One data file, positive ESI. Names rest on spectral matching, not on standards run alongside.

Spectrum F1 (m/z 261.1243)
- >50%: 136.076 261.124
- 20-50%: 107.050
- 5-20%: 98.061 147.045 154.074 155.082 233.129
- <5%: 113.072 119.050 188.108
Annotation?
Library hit: cyclo(tyrosyl-prolyl); C14H16N2O3; [M+H]+; O=C1C(Cc2ccc(O)cc2)N=C(O)C2CCCN12. Belongs to Carboxylic acids and derivatives. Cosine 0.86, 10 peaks. It comes off at 68 s.
Peaks: m/z 98.061 C5H8NO+ (C9H9NO2 lost); m/z 107.050 C7H7O+ hydroxybenzyl; m/z 113.072 C5H9N2O+ (C9H8O2 lost); m/z 119.050 C8H7O+ (C6H10N2O2 lost); m/z 136.076 C8H10NO+ tyrosine immonium; m/z 147.045 C9H7O2+ (C5H10N2O lost); m/z 155.082 C7H11N2O2+ (piece *C1N=C(O)C2CCCN2C1=O); m/z 188.108 C12H14NO+ (C2H3NO2 lost); m/z 233.129 C13H17N2O2+ (CO lost); m/z 261.124 C14H17N2O3+ (precursor)

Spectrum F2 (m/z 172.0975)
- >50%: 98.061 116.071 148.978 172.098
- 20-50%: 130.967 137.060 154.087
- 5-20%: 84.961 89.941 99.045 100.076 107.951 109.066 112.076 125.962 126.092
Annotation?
Composition C8H14NO3+; not identified further. Estimated probability 0.99. It comes off at 71 s.
Peaks: m/z 98.061 C5H8NO+ (C3H6O2 lost); m/z 99.045 C5H7O2+ (C3H7NO lost); m/z 100.076 C5H10NO+ (C3H4O2 lost); m/z 109.066 C7H9O+ (CH5NO2 lost); m/z 112.076 C6H10NO+ (C2H4O2 lost); m/z 116.071 C5H10NO2+ (C3H4O lost); m/z 126.092 C7H12NO+ (CH2O2 lost); m/z 137.060 C8H9O2+ (H2O + NH3 lost); m/z 154.087 C8H12NO2+ (H2O lost); m/z 172.098 C8H14NO3+ (precursor)

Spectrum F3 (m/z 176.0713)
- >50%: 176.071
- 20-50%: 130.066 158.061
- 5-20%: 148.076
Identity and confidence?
C10H10NO2+; most likely C10H9NO2 as [M+H]+. No structure assigned. Estimated probability 0.95. It comes off at 69 s.
Peaks: m/z 130.066 C9H8N+ (CH2O2 lost); m/z 148.076 C9H10NO+ (CO lost); m/z 158.061 C10H8NO+ (H2O lost); m/z 176.071 C10H10NO2+ (precursor)

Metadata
The study covers: Epicoccum, Bacillus
MS platform: Q Exactive
Preparation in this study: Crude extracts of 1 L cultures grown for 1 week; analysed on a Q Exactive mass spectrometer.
Material: crude extract of culture
Setting: light
Time: 1 week
Dataset: Florida Citrus Strains crude extracts - 02212020
MassIVE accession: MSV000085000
